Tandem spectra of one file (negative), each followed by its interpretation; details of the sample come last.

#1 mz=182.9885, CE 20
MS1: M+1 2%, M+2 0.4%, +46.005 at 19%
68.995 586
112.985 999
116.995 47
The ion is C3HF6O2-. Estimated probability 0.92. Observed at 12.5 min.

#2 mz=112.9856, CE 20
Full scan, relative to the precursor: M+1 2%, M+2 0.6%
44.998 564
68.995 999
The ion is C2F3O2-. Possibly formed in the source. Estimated probability 0.98. Observed at 12.5 min.

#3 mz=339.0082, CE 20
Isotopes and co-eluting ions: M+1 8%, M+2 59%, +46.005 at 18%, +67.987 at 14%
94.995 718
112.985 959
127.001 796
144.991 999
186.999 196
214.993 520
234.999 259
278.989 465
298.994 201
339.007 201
No confident match or formula. Observed at 12.5 min.

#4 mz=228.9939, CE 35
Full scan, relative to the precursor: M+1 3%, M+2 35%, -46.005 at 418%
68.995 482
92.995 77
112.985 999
The ion is C4H3F6O4-. Likely class: Organooxygen compounds. Estimated probability 0.99. Observed at 12.6 min.

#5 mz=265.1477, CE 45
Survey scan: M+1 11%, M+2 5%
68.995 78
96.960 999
Dodecyl sulfate, CCCCCCCCCCCCOS(=O)(=O)O or a close isomer (C12H26O4S, [M-H]-). Likely class: Organic sulfuric acids and derivatives. Estimated probability 0.91. Observed at 12.6 min.
Ranked candidates for C12H26O4S [M-H]-: Dodecyl sulfate, CCCCCCCCCCCCOS(=O)(=O)O (91%); none of these (9%)

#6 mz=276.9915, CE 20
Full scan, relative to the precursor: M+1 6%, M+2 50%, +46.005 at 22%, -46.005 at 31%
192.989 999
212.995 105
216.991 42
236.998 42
Unassigned. Observed at 12.6 min.

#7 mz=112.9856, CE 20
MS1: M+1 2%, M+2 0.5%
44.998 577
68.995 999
The ion is C2F3O2-. Possibly formed in the source. Estimated probability 0.98. Observed at 12.6 min.

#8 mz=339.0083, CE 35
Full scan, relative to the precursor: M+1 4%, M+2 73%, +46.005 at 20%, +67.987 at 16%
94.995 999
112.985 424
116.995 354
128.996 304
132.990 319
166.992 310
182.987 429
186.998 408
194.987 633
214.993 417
Unknown. Observed at 12.6 min.

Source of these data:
Organism: Homo sapiens
Mass spectrometer: Thermo Orbitrap Fusion Lumos Tribrid
Preparation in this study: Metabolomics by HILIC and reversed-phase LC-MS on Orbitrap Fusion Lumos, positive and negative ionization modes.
This injection: health: leukemia, short-term responder to CD19 CAR T therapy; material: CAR-T cells; method: reversed-phase negative mode; treatment: rapamycin (mTOR inhibitor); outcome: Short term responders
Title: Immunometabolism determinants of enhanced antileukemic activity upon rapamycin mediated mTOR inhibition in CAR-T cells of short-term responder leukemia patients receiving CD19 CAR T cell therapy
